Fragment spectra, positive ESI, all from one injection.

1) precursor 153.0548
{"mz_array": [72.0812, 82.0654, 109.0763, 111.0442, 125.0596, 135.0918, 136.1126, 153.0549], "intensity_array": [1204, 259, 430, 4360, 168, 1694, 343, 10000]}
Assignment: The ion is C8H9O3+. Eluted at 1.2 min.
Fragment ions: m/z 153.0549 C8H9O3+ (precursor); m/z 111.0442 C6H7O2+ (loss of C2H2O)

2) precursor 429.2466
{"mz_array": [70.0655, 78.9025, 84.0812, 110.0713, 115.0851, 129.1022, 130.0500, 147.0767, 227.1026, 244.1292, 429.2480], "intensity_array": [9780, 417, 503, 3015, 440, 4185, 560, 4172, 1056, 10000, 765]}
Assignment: C18H33N6O6+; most likely C18H32N6O6 as [M+H]+. No structure assigned. Likely class: Polypeptides. Eluted at 1.2 min.
Fragment ions: m/z 429.2480 C18H33N6O6+ (precursor); m/z 244.1292 C10H18N3O4+; m/z 227.1026 C10H15N2O4+; m/z 147.0767 C5H11N2O3+; m/z 130.0500 C5H8NO3+; m/z 129.1022 C6H13N2O+; m/z 110.0713 C5H8N3+; m/z 84.0812 C5H10N+; m/z 70.0655 C4H8N+
Structure candidates for C18H32N6O6 [M+H]+, most likely first: 0.20 NCCCCC(NC(=O)CN)C(=O)N1CCCC1C(=O)NC(CCC(N)=O)C(=O)O (in silico); 0.80 other

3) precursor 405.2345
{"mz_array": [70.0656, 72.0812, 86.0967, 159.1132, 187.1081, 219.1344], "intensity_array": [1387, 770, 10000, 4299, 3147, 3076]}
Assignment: C17H33N4O7+; most likely C17H32N4O7 as [M+H]+. No structure assigned. Likely class: Polypeptides. Eluted at 1.0 min.
Fragment ions: m/z 219.1344 C9H19N2O4+; m/z 187.1081 C8H15N2O3+; m/z 159.1132 C7H15N2O2+; m/z 86.0967 C5H12N+; m/z 72.0812 C4H10N+; m/z 70.0656 C4H8N+
Structure candidates for C17H32N4O7 [M+H]+, most likely first: 0.44 CC(C)CC(NC(=O)C(NC(=O)C(N)CO)C(C)C)C(=O)NC(CO)C(=O)O; 0.04 CCC(C)C(NC(=O)C(NC(=O)C(N)CO)C(C)C)C(=O)NC(CO)C(=O)O (in silico); 0.52 other

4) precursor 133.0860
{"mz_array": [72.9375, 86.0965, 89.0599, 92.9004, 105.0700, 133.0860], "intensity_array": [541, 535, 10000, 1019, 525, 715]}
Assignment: C6H13O3+; most likely C6H12O3 as [M+H]+. No structure assigned. Eluted at 0.9 min.
Fragment ions: m/z 133.0860 C6H13O3+ (precursor); m/z 89.0599 C4H9O2+ (loss of C2H4O)
Structure candidates for C6H12O3 [M+H]+, most likely first: 0.22 Paraldehyde, CC1OC(C)OC(C)O1; 0.19 9-Crown-3, C1COCCOCCO1; 0.59 other

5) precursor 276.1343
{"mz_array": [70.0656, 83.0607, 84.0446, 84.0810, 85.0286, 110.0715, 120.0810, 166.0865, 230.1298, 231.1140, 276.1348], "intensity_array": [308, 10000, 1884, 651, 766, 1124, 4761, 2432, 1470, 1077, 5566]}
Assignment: The ion is C14H18N3O3+. Likely class: Carboxylic acids and derivatives. Eluted at 0.9 min.
Fragment ions: m/z 276.1348 C14H18N3O3+ (precursor); m/z 231.1140 C13H15N2O2+ (loss of CH3NO); m/z 230.1298 C13H16N3O+ (loss of CH2O2); m/z 166.0865 C9H12NO2+; m/z 120.0810 C8H10N+; m/z 110.0715 C5H8N3+; m/z 85.0286 C4H5O2+; m/z 84.0810 C5H10N+; m/z 84.0446 C4H6NO+; m/z 83.0607 C4H7N2+

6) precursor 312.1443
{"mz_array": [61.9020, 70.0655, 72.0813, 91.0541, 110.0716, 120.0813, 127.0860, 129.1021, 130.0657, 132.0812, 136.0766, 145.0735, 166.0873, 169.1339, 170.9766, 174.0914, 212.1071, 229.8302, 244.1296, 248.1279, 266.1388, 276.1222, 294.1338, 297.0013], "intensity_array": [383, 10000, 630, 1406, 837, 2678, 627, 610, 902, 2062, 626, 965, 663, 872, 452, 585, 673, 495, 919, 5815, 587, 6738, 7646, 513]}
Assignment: The ion is C15H22NO6+. Another ion of the same compound would help confirm this. Eluted at 0.8 min.
Fragment ions: m/z 294.1338 C15H20NO5+ (loss of H2O); m/z 266.1388 C14H20NO4+ (loss of CH2O2); m/z 248.1279 C14H18NO3+ (loss of CH2O2 + H2O); m/z 212.1071 C14H14NO+; m/z 174.0914 C11H12NO+; m/z 166.0873 C9H12NO2+; m/z 136.0766 C8H10NO+; m/z 132.0812 C9H10N+; m/z 130.0657 C9H8N+; m/z 120.0813 C8H10N+; m/z 91.0541 C7H7+; m/z 72.0813 C4H10N+; m/z 70.0655 C4H8N+

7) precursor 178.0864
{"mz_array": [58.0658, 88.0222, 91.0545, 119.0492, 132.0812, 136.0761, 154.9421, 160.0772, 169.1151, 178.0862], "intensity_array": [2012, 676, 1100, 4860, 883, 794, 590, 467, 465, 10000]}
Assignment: The ion is C10H12NO2+. Eluted at 1.2 min.
Fragment ions: m/z 178.0862 C10H12NO2+ (precursor); m/z 136.0761 C8H10NO+ (loss of C2H2O); m/z 132.0812 C9H10N+ (loss of CH2O2); m/z 119.0492 C8H7O+ (loss of C2H5NO); m/z 91.0545 C7H7+ (loss of C3H5NO2); m/z 58.0658 C3H8N+
Structure candidates for C10H13NO3 [M+H-H2O]+, most likely first: 0.28 N-Acetyldopamine, CC(=O)NCCc1ccc(O)c(O)c1; 0.72 other

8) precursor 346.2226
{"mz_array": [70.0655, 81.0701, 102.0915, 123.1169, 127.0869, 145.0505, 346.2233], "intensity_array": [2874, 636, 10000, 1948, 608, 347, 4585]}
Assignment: C17H32NO6+; most likely C17H31NO6 as [M+H]+. No structure assigned. Eluted at 1.1 min.
Fragment ions: m/z 346.2233 C17H32NO6+ (precursor); m/z 123.1169 C9H15+; m/z 102.0915 C5H12NO+; m/z 81.0701 C6H9+; m/z 70.0655 C4H8N+
Structure candidates for C17H31NO6 [M+H]+, most likely first: 0.16 CC1(C)CC(OC(=O)CCC(=O)OCCO)CC(C)(C)N1CCO (in silico); 0.05 CC1(C)CC(OCCOC(=O)CCC(=O)O)CC(C)(C)N1CCO (in silico); 0.79 other

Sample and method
Organism: Homo sapiens
Instrument: Q Exactive
Study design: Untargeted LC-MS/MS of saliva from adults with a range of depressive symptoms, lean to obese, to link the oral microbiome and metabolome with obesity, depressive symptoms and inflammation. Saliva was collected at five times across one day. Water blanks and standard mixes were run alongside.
Sample metadata: material: saliva; time: 16:00 h; extract: 80% methanol
Dataset: SEED - Saliva Dataset
